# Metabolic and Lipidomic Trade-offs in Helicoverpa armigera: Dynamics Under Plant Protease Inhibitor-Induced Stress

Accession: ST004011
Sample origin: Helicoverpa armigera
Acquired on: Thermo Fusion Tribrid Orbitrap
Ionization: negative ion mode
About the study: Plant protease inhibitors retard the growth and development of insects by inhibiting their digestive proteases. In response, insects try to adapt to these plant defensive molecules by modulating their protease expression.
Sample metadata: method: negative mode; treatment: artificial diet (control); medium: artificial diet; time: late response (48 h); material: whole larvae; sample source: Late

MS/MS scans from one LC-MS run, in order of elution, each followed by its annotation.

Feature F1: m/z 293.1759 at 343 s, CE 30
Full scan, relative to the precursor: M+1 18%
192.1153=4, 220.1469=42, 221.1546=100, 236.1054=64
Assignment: Formula only (level 4): ion C17H25O4-; adduct uncertain.
Annotated peaks: 236.1054 C13H16O4-•; 221.1546 C14H21O2- loss of C3H4O2; 220.1469 C14H20O2-•

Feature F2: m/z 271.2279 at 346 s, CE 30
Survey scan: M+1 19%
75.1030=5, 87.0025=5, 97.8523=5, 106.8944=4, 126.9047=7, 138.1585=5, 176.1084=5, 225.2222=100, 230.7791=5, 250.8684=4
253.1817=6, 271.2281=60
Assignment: Ion formula C16H31O3-; adduct and structure open. Likely class: Fatty Acyls. (p = 0.99).
Annotated peaks: 271.2281 C16H31O3- precursor; 225.2222 C15H29O- loss of CH2O2

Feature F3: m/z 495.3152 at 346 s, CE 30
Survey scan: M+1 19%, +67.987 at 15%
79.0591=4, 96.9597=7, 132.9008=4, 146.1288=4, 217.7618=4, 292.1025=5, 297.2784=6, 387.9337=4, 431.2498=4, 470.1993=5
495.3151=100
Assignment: Unknown.

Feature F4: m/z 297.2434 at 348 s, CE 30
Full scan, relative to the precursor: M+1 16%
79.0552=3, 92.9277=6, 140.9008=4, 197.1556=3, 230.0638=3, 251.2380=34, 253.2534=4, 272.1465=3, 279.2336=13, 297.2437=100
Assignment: Ion formula C18H33O3-; adduct and structure open. Likely class: Fatty Acyls. (p = 1.00).
Annotated peaks: 297.2437 C18H33O3- precursor; 279.2336 C18H31O2- loss of H2O; 253.2534 C17H33O- loss of CO2; 251.2380 C17H31O- loss of CH2O2; 197.1556 C12H21O2-; 79.0552 C6H7-

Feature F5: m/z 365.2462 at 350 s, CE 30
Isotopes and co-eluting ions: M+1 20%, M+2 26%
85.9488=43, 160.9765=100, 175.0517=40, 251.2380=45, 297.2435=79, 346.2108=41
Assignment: No confident match or formula.

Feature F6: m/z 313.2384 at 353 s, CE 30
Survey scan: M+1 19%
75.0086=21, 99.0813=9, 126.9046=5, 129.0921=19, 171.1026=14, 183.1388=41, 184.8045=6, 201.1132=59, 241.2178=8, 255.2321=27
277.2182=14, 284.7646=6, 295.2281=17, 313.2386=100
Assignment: Ion formula C18H33O4-; adduct and structure open. Likely class: Fatty Acyls. (p = 1.00).
Annotated peaks: 313.2386 C18H33O4- precursor; 295.2281 C18H31O3- loss of H2O; 277.2182 C18H29O2- loss of 2 H2O; 255.2321 C16H31O2- loss of C2H2O2; 241.2178 C15H29O2- loss of C3H4O2; 201.1132 C10H17O4-; 183.1388 C11H19O2-; 171.1026 C9H15O3-; 129.0921 C7H13O2-; 99.0813 C6H11O-; 75.0086 C2H3O3-

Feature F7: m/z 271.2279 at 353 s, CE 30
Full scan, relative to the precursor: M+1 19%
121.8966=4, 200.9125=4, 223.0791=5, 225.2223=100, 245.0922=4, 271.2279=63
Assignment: Ion formula C16H31O3-; adduct and structure open. Likely class: Fatty Acyls. (p = 1.00).
Annotated peaks: 271.2279 C16H31O3- precursor; 225.2223 C15H29O- loss of CH2O2

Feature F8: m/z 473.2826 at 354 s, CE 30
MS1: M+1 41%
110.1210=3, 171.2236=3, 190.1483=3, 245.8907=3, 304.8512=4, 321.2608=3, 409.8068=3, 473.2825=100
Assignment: Unknown.

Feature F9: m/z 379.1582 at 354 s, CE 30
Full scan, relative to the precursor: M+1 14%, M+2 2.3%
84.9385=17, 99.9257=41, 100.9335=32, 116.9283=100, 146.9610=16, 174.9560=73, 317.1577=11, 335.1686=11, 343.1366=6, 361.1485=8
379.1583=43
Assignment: Unassigned.

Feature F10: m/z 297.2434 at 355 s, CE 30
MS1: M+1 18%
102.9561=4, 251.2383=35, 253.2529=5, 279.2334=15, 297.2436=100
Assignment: Ion formula C18H33O3-; adduct and structure open. Likely class: Fatty Acyls. (p = 1.00).
Annotated peaks: 297.2436 C18H33O3- precursor; 279.2334 C18H31O2- loss of H2O; 253.2529 C17H33O- loss of CO2; 251.2383 C17H31O- loss of CH2O2

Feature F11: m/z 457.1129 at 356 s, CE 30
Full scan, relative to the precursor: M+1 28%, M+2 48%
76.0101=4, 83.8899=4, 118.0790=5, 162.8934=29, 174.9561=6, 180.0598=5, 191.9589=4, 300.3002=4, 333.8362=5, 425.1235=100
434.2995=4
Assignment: No confident match or formula.

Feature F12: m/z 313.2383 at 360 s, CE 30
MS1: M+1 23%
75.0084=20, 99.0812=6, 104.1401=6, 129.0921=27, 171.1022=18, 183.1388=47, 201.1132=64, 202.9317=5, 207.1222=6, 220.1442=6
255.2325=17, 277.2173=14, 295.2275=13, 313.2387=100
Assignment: Ion formula C18H33O4-; adduct and structure open. Likely class: Fatty Acyls. (p = 1.00).
Annotated peaks: 313.2387 C18H33O4- precursor; 295.2275 C18H31O3- loss of H2O; 277.2173 C18H29O2- loss of 2 H2O; 255.2325 C16H31O2- loss of C2H2O2; 201.1132 C10H17O4-; 183.1388 C11H19O2-; 171.1022 C9H15O3-; 129.0921 C7H13O2-; 99.0812 C6H11O-; 75.0084 C2H3O3-

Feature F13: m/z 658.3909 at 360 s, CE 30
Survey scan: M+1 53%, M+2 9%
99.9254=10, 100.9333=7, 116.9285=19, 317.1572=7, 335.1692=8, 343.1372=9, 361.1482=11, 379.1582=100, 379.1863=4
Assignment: No annotation.

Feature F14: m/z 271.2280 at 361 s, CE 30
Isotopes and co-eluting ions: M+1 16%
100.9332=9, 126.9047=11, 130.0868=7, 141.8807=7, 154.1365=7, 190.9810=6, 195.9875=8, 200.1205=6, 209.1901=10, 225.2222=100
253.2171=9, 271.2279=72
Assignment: Ion formula C16H31O3-; adduct and structure open. Likely class: Fatty Acyls. (p = 1.00).
Annotated peaks: 271.2279 C16H31O3- precursor; 253.2171 C16H29O2- loss of H2O; 225.2222 C15H29O- loss of CH2O2; 209.1901 C14H25O- loss of C2H6O2

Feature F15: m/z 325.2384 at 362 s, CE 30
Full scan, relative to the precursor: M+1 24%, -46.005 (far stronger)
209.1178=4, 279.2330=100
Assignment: Ion formula C19H33O4-; adduct and structure open. Likely class: Fatty Acyls. (p = 1.00).
Annotated peaks: 279.2330 C18H31O2- loss of CH2O2

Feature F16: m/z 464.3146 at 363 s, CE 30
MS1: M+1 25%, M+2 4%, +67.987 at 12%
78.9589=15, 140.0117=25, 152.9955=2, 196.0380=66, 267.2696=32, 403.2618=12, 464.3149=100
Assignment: Ion formula C23H47NO6P-; adduct and structure open. Likely class: Glycerophospholipids. (p = 1.00).
Annotated peaks: 464.3149 C23H47NO6P- precursor; 403.2618 C21H40O5P- loss of C2H7NO; 267.2696 C18H35O-; 196.0380 C5H11NO5P-; 140.0117 C2H7NO4P-; 78.9589 O3P-

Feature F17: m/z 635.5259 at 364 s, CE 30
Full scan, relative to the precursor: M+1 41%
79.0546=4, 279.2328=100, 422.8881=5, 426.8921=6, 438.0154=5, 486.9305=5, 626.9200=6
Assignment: Ion formula C39H71O6-; adduct and structure open. (p = 0.94).
Annotated peaks: 279.2328 C18H31O2-; 79.0546 C6H7-

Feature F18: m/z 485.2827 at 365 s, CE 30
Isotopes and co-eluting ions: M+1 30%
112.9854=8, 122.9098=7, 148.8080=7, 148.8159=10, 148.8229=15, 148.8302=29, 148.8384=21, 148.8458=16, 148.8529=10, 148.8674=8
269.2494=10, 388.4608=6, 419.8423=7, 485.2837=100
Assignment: Unassigned.

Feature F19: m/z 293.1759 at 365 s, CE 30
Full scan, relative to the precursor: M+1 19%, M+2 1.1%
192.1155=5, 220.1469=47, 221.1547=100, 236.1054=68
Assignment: The ion is best explained as C17H25O4-.
Annotated peaks: 236.1054 C13H16O4-•; 221.1547 C14H21O2- loss of C3H4O2; 220.1469 C14H20O2-•

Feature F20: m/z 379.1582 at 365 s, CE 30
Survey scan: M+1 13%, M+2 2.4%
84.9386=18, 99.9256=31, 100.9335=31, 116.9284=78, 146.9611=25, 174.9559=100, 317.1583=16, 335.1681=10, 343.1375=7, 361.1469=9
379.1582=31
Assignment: Unassigned.

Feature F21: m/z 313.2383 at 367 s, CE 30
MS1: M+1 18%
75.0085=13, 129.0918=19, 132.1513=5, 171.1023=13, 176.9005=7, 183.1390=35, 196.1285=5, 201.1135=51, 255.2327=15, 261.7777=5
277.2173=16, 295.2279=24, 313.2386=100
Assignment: Ion formula C18H33O4-; adduct and structure open. Likely class: Fatty Acyls. (p = 1.00).
Annotated peaks: 313.2386 C18H33O4- precursor; 295.2279 C18H31O3- loss of H2O; 277.2173 C18H29O2- loss of 2 H2O; 255.2327 C16H31O2- loss of C2H2O2; 201.1135 C10H17O4-; 183.1390 C11H19O2-; 171.1023 C9H15O3-; 129.0918 C7H13O2-; 75.0085 C2H3O3-

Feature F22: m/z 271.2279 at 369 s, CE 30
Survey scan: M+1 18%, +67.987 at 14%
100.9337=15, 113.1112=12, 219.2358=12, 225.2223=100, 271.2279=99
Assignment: Ion formula C16H31O3-; adduct and structure open. Likely class: Fatty Acyls. (p = 1.00).
Annotated peaks: 271.2279 C16H31O3- precursor; 225.2223 C15H29O- loss of CH2O2

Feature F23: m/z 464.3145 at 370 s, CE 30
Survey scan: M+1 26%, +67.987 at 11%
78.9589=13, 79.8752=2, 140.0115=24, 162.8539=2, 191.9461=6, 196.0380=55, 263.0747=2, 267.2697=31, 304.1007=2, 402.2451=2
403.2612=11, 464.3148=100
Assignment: Ion formula C23H47NO6P-; adduct and structure open. Likely class: Glycerophospholipids. (p = 1.00).
Annotated peaks: 464.3148 C23H47NO6P- precursor; 403.2612 C21H40O5P- loss of C2H7NO; 267.2697 C18H35O-; 196.0380 C5H11NO5P-; 140.0115 C2H7NO4P-; 78.9589 O3P-

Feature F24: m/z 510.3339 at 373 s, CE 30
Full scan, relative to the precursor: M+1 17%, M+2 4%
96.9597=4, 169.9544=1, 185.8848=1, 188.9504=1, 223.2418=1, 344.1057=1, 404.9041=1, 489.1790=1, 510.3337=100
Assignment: Not annotated.

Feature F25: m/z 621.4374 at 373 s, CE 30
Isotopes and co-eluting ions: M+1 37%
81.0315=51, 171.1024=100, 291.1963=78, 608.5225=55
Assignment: Ion formula C36H61O8-; adduct and structure open. (p = 0.92).
Chance of each structure for C35H60O6 [M+HCOO]-: 30% Daucosterol, CCC(CCC(C)C1CCC2C3CC=C4CC(OC5OC(CO)C(O)C(O)C5O)CCC4(C)C3CCC12C)C(C)C; 70% not listed
Annotated peaks: 291.1963 C18H27O3-; 171.1024 C9H15O3-

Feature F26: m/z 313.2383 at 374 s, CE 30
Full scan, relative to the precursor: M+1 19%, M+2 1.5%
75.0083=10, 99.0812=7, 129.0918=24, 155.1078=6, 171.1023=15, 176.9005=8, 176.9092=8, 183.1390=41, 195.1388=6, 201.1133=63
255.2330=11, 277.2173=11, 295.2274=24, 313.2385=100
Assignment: Ion formula C18H33O4-; adduct and structure open. Likely class: Fatty Acyls. (p = 1.00).
Annotated peaks: 313.2385 C18H33O4- precursor; 295.2274 C18H31O3- loss of H2O; 277.2173 C18H29O2- loss of 2 H2O; 255.2330 C16H31O2- loss of C2H2O2; 201.1133 C10H17O4-; 195.1388 C12H19O2-; 183.1390 C11H19O2-; 171.1023 C9H15O3-; 155.1078 C9H15O2-; 129.0918 C7H13O2-; 99.0812 C6H11O-; 75.0083 C2H3O3-

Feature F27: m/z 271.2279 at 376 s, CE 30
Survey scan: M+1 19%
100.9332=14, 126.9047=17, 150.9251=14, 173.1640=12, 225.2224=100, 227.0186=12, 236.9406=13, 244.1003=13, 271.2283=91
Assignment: Ion formula C16H31O3-; adduct and structure open. Likely class: Fatty Acyls. (p = 0.99).
Annotated peaks: 271.2283 C16H31O3- precursor; 225.2224 C15H29O- loss of CH2O2

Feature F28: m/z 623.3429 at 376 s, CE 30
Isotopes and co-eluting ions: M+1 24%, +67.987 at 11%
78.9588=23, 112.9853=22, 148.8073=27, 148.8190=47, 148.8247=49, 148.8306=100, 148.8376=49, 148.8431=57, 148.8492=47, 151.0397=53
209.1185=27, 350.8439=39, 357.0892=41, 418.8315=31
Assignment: Unassigned.

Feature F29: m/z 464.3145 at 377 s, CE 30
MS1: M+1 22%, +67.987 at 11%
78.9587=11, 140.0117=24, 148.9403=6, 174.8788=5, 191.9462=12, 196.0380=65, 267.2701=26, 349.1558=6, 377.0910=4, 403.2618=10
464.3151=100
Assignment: Ion formula C23H47NO6P-; adduct and structure open. Likely class: Glycerophospholipids. (p = 1.00).
Annotated peaks: 464.3151 C23H47NO6P- precursor; 403.2618 C21H40O5P- loss of C2H7NO; 267.2701 C18H35O-; 196.0380 C5H11NO5P-; 140.0117 C2H7NO4P-; 78.9587 O3P-

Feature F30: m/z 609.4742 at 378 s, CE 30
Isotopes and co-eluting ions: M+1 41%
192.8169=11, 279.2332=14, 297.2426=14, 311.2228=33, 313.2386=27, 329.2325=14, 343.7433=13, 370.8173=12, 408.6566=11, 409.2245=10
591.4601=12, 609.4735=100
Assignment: Tentative composition C36H65O7-. (p = 0.84).
Chance of each structure for C36H66O7 [M-H]-: 34% CCCCCCC(O)CC=CCCCCCCCC(=O)OOOC(=O)CCCCCCCC=CCC(O)CCCCCC; 7% 18-(17-carboxyheptadecanoyloxy)-18-oxooctadecanoic acid, O=C(O)CCCCCCCCCCCCCCCCC(=O)OC(=O)CCCCCCCCCCCCCCCCC(=O)O; 59% not listed
Annotated peaks: 609.4735 C36H65O7- precursor; 591.4601 C36H63O6- loss of H2O; 329.2325 C18H33O5-; 313.2386 C18H33O4-; 311.2228 C18H31O4-; 297.2426 C18H33O3-; 279.2332 C18H31O2-

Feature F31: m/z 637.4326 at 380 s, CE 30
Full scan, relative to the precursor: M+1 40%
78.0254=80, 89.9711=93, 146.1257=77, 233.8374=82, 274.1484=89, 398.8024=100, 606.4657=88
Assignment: No confident match or formula.

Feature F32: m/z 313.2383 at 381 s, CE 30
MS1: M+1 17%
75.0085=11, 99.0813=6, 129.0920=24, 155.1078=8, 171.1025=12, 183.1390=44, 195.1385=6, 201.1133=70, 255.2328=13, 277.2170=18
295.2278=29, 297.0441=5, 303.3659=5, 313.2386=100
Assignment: Ion formula C18H33O4-; adduct and structure open. Likely class: Fatty Acyls. (p = 1.00).
Annotated peaks: 313.2386 C18H33O4- precursor; 295.2278 C18H31O3- loss of H2O; 277.2170 C18H29O2- loss of 2 H2O; 255.2328 C16H31O2- loss of C2H2O2; 201.1133 C10H17O4-; 195.1385 C12H19O2-; 183.1390 C11H19O2-; 171.1025 C9H15O3-; 155.1078 C9H15O2-; 129.0920 C7H13O2-; 99.0813 C6H11O-; 75.0085 C2H3O3-

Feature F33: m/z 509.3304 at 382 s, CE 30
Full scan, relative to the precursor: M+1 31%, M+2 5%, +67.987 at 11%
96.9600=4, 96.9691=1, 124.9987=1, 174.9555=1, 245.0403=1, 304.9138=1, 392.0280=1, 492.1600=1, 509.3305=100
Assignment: Unknown.
